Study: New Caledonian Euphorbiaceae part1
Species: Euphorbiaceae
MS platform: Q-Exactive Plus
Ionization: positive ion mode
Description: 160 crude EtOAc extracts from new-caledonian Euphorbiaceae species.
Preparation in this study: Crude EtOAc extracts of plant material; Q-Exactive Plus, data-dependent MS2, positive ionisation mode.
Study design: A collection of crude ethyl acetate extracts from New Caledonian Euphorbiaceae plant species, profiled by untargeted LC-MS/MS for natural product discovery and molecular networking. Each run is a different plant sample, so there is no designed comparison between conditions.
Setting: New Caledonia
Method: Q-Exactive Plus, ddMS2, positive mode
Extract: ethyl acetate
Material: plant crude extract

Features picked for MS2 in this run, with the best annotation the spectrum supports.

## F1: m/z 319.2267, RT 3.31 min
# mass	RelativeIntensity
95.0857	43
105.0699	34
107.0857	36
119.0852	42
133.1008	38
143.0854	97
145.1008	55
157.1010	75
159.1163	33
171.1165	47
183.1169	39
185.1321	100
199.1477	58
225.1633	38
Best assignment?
[M+H]+ of C20H30O3; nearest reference C1(CO)CC(C)C(=O)C(=O)C=C(C)CCC2C(C)=CC2CC1C, or a close isomer. The isomer 7-hydroxy-10-(hydroxymethyl)-4,8,11,15-tetramethylbicyclo[11.2.0]pentadeca-4,8,14-trien-6-one (CC1=CC(=O)C(O)C(C)=CC(CO)C(C)CC2C=C(C)C2CC1) fits about as well.
Assigned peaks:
- 95.0857 C7H11+
- 105.0699 C8H9+
- 107.0857 C8H11+
- 119.0852 C9H11+
- 143.0854 C11H11+
- 145.1008 C11H13+
- 157.1010 C12H13+
- 159.1163 C12H15+
- 171.1165 C13H15+
- 185.1321 C14H17+
- 199.1477 C15H19+

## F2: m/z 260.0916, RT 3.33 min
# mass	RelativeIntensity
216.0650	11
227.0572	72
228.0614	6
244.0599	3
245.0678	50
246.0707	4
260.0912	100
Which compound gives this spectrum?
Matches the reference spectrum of Skimmianine. Formula C14H13NO4, ion [M+H]+, structure COc1ccc2c(OC)c3ccoc3nc2c1OC.
Assigned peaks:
- 216.0650 C12H10NO3+ (loss of C2H4O)
- 227.0572 C13H9NO3+•
- 244.0599 C13H10NO4+ (loss of CH4)
- 245.0678 C13H11NO4+•
- 260.0912 C14H14NO4+ precursor

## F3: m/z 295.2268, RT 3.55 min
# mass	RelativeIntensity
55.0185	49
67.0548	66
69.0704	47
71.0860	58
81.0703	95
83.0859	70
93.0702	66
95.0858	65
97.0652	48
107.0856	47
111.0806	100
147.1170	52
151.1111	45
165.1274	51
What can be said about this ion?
Formula only (level 4): C18H30O3, [M+H]+.
Assigned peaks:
- 55.0185 C3H3O+
- 67.0548 C5H7+
- 69.0704 C5H9+
- 71.0860 C5H11+
- 81.0703 C6H9+
- 83.0859 C6H11+
- 93.0702 C7H9+
- 95.0858 C7H11+
- 97.0652 C6H9O+
- 107.0856 C8H11+
- 111.0806 C7H11O+
- 147.1170 C11H15+
- 151.1111 C10H15O+
- 165.1274 C11H17O+

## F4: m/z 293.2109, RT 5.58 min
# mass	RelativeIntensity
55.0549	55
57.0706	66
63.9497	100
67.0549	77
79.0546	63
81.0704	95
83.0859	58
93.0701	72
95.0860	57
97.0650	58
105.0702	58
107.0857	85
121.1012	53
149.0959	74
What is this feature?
Precursor ion composition C18H29O3+; no structure assigned.
Assigned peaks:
- 55.0549 C4H7+
- 57.0706 C4H9+
- 67.0549 C5H7+
- 79.0546 C6H7+
- 81.0704 C6H9+
- 83.0859 C6H11+
- 93.0701 C7H9+
- 95.0860 C7H11+
- 97.0650 C6H9O+
- 105.0702 C8H9+
- 107.0857 C8H11+
- 149.0959 C10H13O+

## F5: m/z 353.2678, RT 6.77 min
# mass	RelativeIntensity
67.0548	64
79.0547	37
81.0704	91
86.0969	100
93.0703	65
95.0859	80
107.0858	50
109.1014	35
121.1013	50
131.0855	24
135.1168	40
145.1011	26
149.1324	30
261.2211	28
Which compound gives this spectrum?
C21H37O4+ fits the precursor and fragments; [M+H]+ of C21H36O4. Structure not assigned.
Assigned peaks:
- 67.0548 C5H7+
- 79.0547 C6H7+
- 81.0704 C6H9+
- 93.0703 C7H9+
- 95.0859 C7H11+
- 107.0858 C8H11+
- 109.1014 C8H13+
- 131.0855 C10H11+
- 145.1011 C11H13+
- 149.1324 C11H17+
- 261.2211 C18H29O+ (loss of C3H8O3)

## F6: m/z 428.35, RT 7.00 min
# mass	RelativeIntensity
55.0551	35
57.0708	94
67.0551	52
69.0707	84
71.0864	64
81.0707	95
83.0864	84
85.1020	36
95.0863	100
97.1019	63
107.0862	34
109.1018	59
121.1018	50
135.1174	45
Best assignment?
Tentative: FA 20:2 amide of tyramine (C28H45NO2, [M+H]+).
Assigned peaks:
- 55.0551 C4H7+
- 57.0708 C4H9+
- 67.0551 C5H7+
- 69.0707 C5H9+
- 71.0864 C5H11+
- 81.0707 C6H9+
- 83.0864 C6H11+
- 85.1020 C6H13+
- 95.0863 C7H11+
- 97.1019 C7H13+
- 107.0862 C8H11+
- 109.1018 C8H13+

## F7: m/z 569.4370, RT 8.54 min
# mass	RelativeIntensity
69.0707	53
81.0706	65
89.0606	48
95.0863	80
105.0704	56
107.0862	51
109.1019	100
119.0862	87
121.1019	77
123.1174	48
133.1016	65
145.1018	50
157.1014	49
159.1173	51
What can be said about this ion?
Level 3: C40H56O2 | [M+H]+ | Zeaxanthin or isomer | CC(C=CC=C(C)C=CC1=C(C)CC(O)CC1(C)C)=CC=CC=C(C)C=CC=C(C)C=CC1=C(C)CC(O)CC1(C)C.
Assigned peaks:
- 95.0863 C7H11+
- 105.0704 C8H9+
- 107.0862 C8H11+
- 109.1019 C8H13+
- 119.0862 C9H11+
- 145.1018 C11H13+
- 157.1014 C12H13+
- 159.1173 C12H15+
